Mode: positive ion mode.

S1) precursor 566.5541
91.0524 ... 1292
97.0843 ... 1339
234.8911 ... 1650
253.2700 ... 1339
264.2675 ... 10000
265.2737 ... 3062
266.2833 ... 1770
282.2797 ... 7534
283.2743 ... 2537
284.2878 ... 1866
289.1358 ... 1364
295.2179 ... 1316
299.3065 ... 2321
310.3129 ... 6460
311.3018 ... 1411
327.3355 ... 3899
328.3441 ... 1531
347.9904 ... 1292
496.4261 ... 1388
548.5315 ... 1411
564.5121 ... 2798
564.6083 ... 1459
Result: Lipid: Cer 18:1;O2/18:0 (C36H71NO3, [M+H]+). Retention 11.5 min.

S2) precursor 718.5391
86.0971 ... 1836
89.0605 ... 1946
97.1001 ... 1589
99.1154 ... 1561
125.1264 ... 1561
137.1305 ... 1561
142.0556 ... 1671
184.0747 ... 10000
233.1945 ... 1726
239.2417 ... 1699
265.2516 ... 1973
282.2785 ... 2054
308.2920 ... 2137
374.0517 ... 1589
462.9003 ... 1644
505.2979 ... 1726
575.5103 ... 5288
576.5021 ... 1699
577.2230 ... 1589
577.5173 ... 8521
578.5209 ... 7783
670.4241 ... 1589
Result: Fragment formulas: 577.5173 C37H69O4+, 282.2785 C18H36NO+, 265.2516 C18H33O+, 86.0971 C5H12N+. Ion formula C39H77NO8P+; adduct and structure open. Class: Glycerophospholipids. (p = 0.98). Retention 8.2 min.

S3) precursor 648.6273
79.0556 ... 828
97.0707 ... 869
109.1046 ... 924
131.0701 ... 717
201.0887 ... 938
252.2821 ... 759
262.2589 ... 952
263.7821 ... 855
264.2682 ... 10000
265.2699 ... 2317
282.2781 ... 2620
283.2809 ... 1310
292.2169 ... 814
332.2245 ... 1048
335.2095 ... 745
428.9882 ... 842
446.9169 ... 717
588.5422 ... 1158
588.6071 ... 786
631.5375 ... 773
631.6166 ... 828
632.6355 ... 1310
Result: ceramide; Cer 18:1;O2/24:1; C42H81NO3; [M+H]+. Retention 11.2 min.

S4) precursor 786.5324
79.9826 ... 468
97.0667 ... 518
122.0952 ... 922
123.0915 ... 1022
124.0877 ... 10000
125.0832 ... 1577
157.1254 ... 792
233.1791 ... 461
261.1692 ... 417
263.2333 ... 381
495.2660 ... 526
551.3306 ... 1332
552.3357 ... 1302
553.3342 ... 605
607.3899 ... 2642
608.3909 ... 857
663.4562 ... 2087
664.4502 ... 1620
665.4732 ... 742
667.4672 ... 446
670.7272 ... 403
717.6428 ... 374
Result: Unknown. Retention 13.0 min.

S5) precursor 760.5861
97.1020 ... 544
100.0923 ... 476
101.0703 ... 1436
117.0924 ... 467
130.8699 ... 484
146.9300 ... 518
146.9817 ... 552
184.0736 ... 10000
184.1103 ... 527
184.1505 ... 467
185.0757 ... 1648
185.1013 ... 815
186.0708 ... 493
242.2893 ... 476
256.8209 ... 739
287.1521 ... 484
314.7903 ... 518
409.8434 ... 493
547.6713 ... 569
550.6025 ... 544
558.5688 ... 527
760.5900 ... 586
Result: [M+H]+ of PC 34:1, C42H82NO8P. (p = 1.00). Retention 13.2 min.

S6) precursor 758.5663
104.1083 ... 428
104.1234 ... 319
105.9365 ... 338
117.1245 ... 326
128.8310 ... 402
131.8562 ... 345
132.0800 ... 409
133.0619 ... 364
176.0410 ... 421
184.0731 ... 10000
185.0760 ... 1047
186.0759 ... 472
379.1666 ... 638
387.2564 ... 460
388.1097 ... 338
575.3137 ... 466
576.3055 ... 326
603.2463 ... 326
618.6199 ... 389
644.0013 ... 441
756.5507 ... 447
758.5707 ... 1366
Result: PC 34:2, C42H80NO8P, [M+H]+; phosphatidylcholine by its class-specific fragments. Retention 7.8 min.

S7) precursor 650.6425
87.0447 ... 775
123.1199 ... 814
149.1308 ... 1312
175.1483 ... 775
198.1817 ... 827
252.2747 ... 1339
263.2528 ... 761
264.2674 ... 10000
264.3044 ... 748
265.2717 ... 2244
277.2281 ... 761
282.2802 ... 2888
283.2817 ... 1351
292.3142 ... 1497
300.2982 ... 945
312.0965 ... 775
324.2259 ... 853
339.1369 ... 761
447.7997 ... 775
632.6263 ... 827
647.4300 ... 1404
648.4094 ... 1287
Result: ceramide; Cer 18:1;O2/24:0; C42H83NO3; [M+H]+. Retention 9.7 min.

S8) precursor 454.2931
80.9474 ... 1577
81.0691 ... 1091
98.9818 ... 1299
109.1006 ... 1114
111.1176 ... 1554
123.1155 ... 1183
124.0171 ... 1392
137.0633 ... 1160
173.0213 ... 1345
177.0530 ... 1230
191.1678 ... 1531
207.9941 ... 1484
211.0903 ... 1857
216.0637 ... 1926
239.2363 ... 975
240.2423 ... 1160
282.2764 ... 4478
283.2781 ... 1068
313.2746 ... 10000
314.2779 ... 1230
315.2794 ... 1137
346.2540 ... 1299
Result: Ion formula C21H45NO7P+; adduct and structure open. Class: Glycerophospholipids. (p = 0.96). Retention 6.7 min.

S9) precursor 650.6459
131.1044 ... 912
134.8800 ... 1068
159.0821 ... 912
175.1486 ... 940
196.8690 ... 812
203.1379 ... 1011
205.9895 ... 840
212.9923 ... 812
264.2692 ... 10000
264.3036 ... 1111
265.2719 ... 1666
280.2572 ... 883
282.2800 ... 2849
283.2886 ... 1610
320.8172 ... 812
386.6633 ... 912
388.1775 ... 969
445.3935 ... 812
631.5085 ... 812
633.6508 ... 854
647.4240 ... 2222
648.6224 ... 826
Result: Head-group and chain ions give ceramide: Cer 18:1;O2/24:0, C42H83NO3, [M+H]+. Retention 11.0 min.

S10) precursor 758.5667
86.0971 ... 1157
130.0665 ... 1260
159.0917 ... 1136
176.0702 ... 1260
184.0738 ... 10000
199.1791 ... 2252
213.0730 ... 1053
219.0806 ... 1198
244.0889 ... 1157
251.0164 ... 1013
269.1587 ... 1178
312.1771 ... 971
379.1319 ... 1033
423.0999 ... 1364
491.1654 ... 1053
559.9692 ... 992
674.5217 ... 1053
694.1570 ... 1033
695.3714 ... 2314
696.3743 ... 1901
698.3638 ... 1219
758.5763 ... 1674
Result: [M+H]+ of PC 34:2, C42H80NO8P (rule-based lipid annotation). Retention 7.0 min.

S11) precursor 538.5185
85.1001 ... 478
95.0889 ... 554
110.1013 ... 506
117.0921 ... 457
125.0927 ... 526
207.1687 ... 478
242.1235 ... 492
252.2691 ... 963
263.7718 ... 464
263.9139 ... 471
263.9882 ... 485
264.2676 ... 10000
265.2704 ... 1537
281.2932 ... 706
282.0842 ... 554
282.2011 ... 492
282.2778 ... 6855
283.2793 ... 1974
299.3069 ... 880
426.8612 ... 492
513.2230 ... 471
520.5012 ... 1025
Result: Lipid: Cer 18:1;O2/16:0 (C34H67NO3, [M+H]+). Retention 10.2 min.

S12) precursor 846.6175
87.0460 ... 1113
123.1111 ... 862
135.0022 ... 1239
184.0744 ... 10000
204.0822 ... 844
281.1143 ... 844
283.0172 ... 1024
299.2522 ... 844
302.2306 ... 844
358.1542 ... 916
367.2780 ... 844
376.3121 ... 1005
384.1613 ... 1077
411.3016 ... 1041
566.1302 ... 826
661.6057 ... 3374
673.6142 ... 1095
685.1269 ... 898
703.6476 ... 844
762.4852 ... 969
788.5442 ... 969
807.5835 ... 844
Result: Lipid: PS 40:1 (C46H88NO10P, [M+H]+). Retention 8.7 min.

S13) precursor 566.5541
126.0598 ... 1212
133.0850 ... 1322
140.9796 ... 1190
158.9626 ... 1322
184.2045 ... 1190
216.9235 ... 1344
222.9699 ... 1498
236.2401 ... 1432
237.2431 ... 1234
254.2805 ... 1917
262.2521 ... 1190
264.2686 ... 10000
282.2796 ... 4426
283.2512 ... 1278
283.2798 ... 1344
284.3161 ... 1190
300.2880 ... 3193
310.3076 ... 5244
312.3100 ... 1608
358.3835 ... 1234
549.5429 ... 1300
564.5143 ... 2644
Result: Main product ions: 300.2880 C18H38NO2+, 282.2796 C18H36NO+, 264.2686 C18H34N+, 262.2521 C18H32N+, 184.2045 C12H26N+. [M+H]+ of Cer 18:1;O2/18:0, C36H71NO3 (rule-based lipid annotation). Retention 12.3 min.

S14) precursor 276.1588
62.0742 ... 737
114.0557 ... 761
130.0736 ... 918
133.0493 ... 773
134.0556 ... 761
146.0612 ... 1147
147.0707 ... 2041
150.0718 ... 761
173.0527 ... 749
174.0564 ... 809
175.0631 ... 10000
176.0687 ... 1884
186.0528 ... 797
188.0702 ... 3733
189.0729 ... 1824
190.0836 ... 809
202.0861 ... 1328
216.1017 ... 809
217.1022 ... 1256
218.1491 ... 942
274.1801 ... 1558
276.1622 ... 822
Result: C16H22NO3+; most likely C16H21NO3 as [M+H]+. No structure assigned. (p = 0.95). Retention 9.8 min.

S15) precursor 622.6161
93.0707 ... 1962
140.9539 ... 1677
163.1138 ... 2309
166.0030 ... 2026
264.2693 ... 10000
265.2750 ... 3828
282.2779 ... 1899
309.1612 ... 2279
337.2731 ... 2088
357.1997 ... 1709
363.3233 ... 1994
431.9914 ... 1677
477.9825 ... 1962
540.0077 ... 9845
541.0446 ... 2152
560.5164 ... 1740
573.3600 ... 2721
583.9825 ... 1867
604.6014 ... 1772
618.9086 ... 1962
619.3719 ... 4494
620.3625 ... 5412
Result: Lipid: Cer 18:1;O2/22:0 (C40H79NO3, [M+H]+). Retention 11.0 min.

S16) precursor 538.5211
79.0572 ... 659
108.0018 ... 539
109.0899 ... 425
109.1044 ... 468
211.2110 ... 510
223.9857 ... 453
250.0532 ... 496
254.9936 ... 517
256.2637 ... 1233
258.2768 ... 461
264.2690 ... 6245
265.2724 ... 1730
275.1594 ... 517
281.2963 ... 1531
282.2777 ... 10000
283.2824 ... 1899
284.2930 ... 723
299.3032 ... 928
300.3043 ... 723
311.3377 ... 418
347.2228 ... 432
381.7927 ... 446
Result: Main product ions: 282.2777 C18H36NO+, 264.2690 C18H34N+, 256.2637 C16H34NO+. Head-group and chain ions give ceramide: Cer 18:1;O2/16:0, C34H67NO3, [M+H]+. Retention 10.9 min.

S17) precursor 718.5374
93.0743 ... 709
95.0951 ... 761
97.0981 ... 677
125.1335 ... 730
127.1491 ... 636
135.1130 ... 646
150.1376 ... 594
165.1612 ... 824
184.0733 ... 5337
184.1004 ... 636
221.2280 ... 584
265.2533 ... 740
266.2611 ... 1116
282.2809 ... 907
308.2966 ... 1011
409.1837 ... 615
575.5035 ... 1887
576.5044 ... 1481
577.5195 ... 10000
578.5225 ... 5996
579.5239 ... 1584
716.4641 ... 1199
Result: Ion formula C39H77NO8P+; adduct and structure open. Class: Glycerophospholipids. (p = 0.99). Retention 8.7 min.

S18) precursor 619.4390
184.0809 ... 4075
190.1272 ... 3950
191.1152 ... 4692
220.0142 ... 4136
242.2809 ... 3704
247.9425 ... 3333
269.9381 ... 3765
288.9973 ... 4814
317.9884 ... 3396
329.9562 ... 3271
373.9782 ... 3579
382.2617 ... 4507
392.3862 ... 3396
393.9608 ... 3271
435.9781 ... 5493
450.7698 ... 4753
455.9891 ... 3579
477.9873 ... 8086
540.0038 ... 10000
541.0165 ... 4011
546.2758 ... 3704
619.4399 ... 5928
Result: Not annotated. Retention 7.9 min.

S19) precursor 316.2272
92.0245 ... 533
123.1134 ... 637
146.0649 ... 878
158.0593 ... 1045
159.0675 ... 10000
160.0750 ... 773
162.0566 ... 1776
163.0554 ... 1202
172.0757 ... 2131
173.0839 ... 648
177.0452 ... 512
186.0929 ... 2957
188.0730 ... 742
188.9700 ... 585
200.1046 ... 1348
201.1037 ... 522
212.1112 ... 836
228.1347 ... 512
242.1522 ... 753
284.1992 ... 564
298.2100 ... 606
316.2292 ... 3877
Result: C20H30NO2+; most likely C20H29NO2 as [M+H]+. No structure assigned. Class: Quinolines and derivatives. (p = 0.92). Retention 7.0 min.
Chance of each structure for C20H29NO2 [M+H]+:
CCCCCCCCCCCc1cc(O)c2ccccc2[n+]1[O-] (in silico) (0.13)
other (0.87)

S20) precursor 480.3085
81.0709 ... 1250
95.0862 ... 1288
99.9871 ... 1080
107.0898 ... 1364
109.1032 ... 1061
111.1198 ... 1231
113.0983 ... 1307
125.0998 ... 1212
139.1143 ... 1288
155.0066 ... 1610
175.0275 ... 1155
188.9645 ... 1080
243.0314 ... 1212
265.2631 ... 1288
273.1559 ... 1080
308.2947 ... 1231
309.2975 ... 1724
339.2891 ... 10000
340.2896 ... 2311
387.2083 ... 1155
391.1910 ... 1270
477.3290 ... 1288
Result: Fragments: 339.2891 C21H39O3+, 308.2947 C20H38NO+, 95.0862 C7H11+, 81.0709 C6H9+. Lipid: LPE 18:1 (C23H46NO7P, [M+H]+). Retention 6.9 min.

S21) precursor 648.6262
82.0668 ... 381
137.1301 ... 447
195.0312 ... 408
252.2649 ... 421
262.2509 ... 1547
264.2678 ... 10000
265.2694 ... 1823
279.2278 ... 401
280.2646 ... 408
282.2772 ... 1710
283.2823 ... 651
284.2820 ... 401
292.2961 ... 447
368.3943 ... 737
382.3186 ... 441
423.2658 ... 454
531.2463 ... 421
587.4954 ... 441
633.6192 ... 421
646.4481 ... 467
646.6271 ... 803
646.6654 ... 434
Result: [M+H]+ of Cer 18:1;O2/24:1, C42H81NO3 (rule-based lipid annotation). Retention 10.5 min.

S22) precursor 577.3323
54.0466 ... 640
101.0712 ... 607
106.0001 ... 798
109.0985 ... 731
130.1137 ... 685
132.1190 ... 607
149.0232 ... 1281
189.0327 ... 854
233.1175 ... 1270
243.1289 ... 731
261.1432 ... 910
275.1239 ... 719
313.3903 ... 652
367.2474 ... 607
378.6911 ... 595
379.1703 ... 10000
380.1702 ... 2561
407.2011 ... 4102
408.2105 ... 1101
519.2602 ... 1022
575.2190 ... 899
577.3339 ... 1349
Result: Unassigned. Retention 8.1 min.

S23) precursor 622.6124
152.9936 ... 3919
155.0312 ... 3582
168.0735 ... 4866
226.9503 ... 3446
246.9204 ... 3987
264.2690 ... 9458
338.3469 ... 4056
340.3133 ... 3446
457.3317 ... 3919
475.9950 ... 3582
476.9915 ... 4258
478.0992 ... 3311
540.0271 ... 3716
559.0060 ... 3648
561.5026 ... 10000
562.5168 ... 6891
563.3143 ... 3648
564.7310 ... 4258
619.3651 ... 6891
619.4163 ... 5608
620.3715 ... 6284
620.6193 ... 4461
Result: ceramide; Cer 18:1;O2/22:0; C40H79NO3; [M+H]+. Double-bond positions are not determined. Retention 12.6 min.

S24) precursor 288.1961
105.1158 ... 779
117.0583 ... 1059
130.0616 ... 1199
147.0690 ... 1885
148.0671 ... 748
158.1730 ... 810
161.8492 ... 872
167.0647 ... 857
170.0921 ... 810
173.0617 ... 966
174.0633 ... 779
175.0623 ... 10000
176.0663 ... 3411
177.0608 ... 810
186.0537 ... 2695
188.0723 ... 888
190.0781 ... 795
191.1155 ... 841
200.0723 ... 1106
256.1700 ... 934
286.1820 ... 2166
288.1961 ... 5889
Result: Main product ions: 256.1700 C17H22NO+, 188.0723 C11H10NO2+. Ion formula C18H26NO2+; adduct and structure open. Class: Quinolines and derivatives. (p = 0.98). Retention 7.6 min.

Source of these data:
Source given for the study: Homo sapiens
MS platform: maXis
Preparation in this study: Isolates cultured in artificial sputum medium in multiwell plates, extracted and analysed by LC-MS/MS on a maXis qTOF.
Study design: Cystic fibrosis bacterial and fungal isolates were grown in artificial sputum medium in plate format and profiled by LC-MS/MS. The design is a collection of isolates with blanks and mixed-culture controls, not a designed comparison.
Sample: medium: artificial sputum medium; material: culture
Title: CF Strains ASM Media
MassIVE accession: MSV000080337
